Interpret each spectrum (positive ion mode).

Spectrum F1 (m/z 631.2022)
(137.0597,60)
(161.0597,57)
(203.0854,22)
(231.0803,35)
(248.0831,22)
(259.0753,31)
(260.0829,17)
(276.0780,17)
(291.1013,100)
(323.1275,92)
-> Ion formula C31H35O14+; adduct and structure open. Confidence 0.97. Collision energy 27.5.
Assigned peaks: 323.1275: C20H19O4+; 291.1013: C19H15O3+; 276.0780: C18H12O3+•; 260.0829: C18H12O2+•; 259.0753: C18H11O2+; 248.0831: C17H12O2+•; 231.0803: C17H11O+; 203.0854: C16H11+; 161.0597: C10H9O2+; 137.0597: C8H9O2+

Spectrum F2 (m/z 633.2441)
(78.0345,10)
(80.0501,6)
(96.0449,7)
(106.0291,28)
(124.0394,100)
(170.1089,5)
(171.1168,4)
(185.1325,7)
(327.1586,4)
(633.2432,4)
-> Ion formula C34H37N2O10+; adduct and structure open. Confidence 0.91. Collision energy 27.5.
Assigned peaks: 633.2432: precursor; 185.1325: C14H17+; 124.0394: C6H6NO2+; 106.0291: C6H4NO+; 96.0449: C5H6NO+; 80.0501: C5H6N+; 78.0345: C5H4N+

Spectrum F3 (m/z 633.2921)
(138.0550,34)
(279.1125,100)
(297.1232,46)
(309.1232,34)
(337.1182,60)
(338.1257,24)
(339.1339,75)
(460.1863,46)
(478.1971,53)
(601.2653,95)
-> Likely formula C34H40N4O8 ([M+H]+, ion C34H41N4O8+). Likely class: Tetrapyrroles and derivatives. Confidence 0.95. Collision energy 27.5.
Assigned peaks: 601.2653: C33H37N4O7+; 478.1971: C26H28N3O6+; 460.1863: C26H26N3O5+; 339.1339: C19H19N2O4+; 338.1257: C19H18N2O4+•; 337.1182: C19H17N2O4+; 309.1232: C18H17N2O3+; 297.1232: C17H17N2O3+; 279.1125: C17H15N2O2+; 138.0550: C7H8NO2+
Chance of each structure for C34H40N4O8 [M+H]+: C=CC1=C(C)C(Cc2[nH]c(C3c4[nH]c(CC5NC(=O)C(C)=C5CCO)c(C)c4C(=O)C3C(=O)OC)c(CCC(=O)O)c2C)NC1=O 0.45; COC(=O)C1C(=O)c2c([nH]c(Cc3[nH]c(C=O)c(C)c3CCO)c2C)C1c1[nH]c(CC2NC(=O)C(C)=C2C)c(C)c1CCC(=O)O (in silico) 0.03; something else 0.52

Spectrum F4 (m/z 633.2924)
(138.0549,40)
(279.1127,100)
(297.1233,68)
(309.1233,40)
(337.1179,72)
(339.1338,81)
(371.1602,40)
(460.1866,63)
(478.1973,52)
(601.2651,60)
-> Likely formula C34H40N4O8 ([M+H]+, ion C34H41N4O8+). Likely class: Tetrapyrroles and derivatives. Confidence 0.95. Collision energy 27.5.
Assigned peaks: 601.2651: C33H37N4O7+; 478.1973: C26H28N3O6+; 460.1866: C26H26N3O5+; 371.1602: C20H23N2O5+; 339.1338: C19H19N2O4+; 337.1179: C19H17N2O4+; 309.1233: C18H17N2O3+; 297.1233: C17H17N2O3+; 279.1127: C17H15N2O2+; 138.0549: C7H8NO2+
Chance of each structure for C34H40N4O8 [M+H]+: C=CC1=C(C)C(Cc2[nH]c(C3c4[nH]c(CC5NC(=O)C(C)=C5CCO)c(C)c4C(=O)C3C(=O)OC)c(CCC(=O)O)c2C)NC1=O 0.45; COC(=O)C1C(=O)c2c([nH]c(Cc3[nH]c(C=O)c(C)c3CCO)c2C)C1c1[nH]c(CC2NC(=O)C(C)=C2C)c(C)c1CCC(=O)O (in silico) 0.03; something else 0.52

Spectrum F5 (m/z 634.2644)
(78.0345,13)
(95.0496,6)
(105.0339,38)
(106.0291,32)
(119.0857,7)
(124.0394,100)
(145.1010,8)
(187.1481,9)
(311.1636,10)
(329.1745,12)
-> Likely formula C35H39NO10 ([M+H]+, ion C35H40NO10+). Likely class: Prenol lipids. Confidence 0.97. Collision energy 27.5.
Assigned peaks: 329.1745: C20H25O4+; 311.1636: C20H23O3+; 187.1481: C14H19+; 145.1010: C11H13+; 124.0394: C6H6NO2+; 119.0857: C9H11+; 106.0291: C6H4NO+; 105.0339: C7H5O+; 95.0496: C6H7O+; 78.0345: C5H4N+
Chance of each structure for C35H39NO10 [M+H]+: CC(=O)OC(CC1=C(O)C(=O)OC1)C1(C)C2CCC=C(C)C2(C)C(OC(=O)c2cccnc2)C(OC(=O)c2ccccc2)C1(C)O 0.12; something else 0.88

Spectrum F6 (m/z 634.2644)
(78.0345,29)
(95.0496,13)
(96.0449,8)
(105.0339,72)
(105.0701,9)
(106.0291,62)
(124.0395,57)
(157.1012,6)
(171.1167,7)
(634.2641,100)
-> Likely formula C35H39NO10 ([M+H]+, ion C35H40NO10+). Likely class: Prenol lipids. Confidence 0.97. Collision energy 27.5.
Assigned peaks: 634.2641: precursor; 171.1167: C13H15+; 157.1012: C12H13+; 124.0395: C6H6NO2+; 106.0291: C6H4NO+; 105.0701: C8H9+; 105.0339: C7H5O+; 96.0449: C5H6NO+; 95.0496: C6H7O+; 78.0345: C5H4N+
Chance of each structure for C35H39NO10 [M+H]+: CC(=O)OC(CC1=C(O)C(=O)OC1)C1(C)C2CCC=C(C)C2(C)C(OC(=O)c2cccnc2)C(OC(=O)c2ccccc2)C1(C)O 0.12; something else 0.88

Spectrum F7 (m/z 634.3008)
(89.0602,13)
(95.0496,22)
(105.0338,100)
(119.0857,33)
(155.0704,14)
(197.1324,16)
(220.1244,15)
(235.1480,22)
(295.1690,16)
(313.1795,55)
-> Likely formula C36H40O9 ([M+NH4]+, ion C36H44NO9+). Likely class: Prenol lipids. Confidence 0.97. Collision energy 27.5.
Assigned peaks: 313.1795: C20H25O3+; 295.1690: C20H23O2+; 235.1480: C18H19+; 220.1244: C17H16+•; 197.1324: C15H17+; 155.0704: C8H11O3+; 119.0857: C9H11+; 105.0338: C7H5O+; 95.0496: C6H7O+

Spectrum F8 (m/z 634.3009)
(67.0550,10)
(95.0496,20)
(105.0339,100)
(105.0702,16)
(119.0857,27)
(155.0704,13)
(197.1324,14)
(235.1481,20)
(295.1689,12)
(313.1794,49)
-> Likely formula C36H40O9 ([M+NH4]+, ion C36H44NO9+). Likely class: Prenol lipids. Confidence 0.97. Collision energy 27.5.
Assigned peaks: 313.1794: C20H25O3+; 295.1689: C20H23O2+; 235.1481: C18H19+; 197.1324: C15H17+; 155.0704: C8H11O3+; 119.0857: C9H11+; 105.0702: C8H9+; 105.0339: C7H5O+; 95.0496: C6H7O+; 67.0550: C5H7+

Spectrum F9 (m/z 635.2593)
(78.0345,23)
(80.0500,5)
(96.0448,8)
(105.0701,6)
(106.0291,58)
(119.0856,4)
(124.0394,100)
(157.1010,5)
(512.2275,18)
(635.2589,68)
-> Likely formula C34H38N2O10 ([M+H]+, ion C34H39N2O10+). Confidence 0.95. Collision energy 27.5.
Assigned peaks: 635.2589: precursor; 512.2275: C28H34NO8+; 157.1010: C12H13+; 124.0394: C6H6NO2+; 106.0291: C6H4NO+; 105.0701: C8H9+; 96.0448: C5H6NO+; 80.0500: C5H6N+; 78.0345: C5H4N+
Chance of each structure for C34H38N2O10 [M+H]+: Scutebarbatine X, CC(=O)OC(CC1=C(O)C(=O)OC1)C1(C)C2CCC=C(C)C2(C)C(OC(=O)c2cccnc2)C(OC(=O)c2cccnc2)C1(C)O 0.18; CC(=O)OC1C(OC(=O)c2cccnc2)C2(C)C(C)=CCC(O)C2C2(C)C(OC(=O)c3cccnc3)CC3(COC(=O)C3)OC12C 0.04; something else 0.78

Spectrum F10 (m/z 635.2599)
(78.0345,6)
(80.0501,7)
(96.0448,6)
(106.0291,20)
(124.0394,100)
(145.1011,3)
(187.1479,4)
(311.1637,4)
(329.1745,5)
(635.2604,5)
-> Ion formula C34H39N2O10+; adduct and structure open. Confidence 1.00. Collision energy 27.5.
Assigned peaks: 635.2604: precursor; 329.1745: C20H25O4+; 311.1637: C20H23O3+; 187.1479: C14H19+; 124.0394: C6H6NO2+; 106.0291: C6H4NO+; 96.0448: C5H6NO+; 80.0501: C5H6N+; 78.0345: C5H4N+

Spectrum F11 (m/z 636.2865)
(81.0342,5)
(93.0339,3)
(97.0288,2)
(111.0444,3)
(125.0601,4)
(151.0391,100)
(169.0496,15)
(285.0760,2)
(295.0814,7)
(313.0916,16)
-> Unknown. Collision energy 27.5.

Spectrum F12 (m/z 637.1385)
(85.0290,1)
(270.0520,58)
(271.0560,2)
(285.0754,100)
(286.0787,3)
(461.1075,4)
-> Likely formula C28H28O17 ([M+H]+, ion C28H29O17+). Confidence 0.94. Collision energy 27.5.
Assigned peaks: 461.1075: C22H21O11+; 285.0754: C16H13O5+; 270.0520: C15H10O5+•

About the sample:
Source given for the study: Scutellaria barbata
Instrument: Q Exactive
Dataset: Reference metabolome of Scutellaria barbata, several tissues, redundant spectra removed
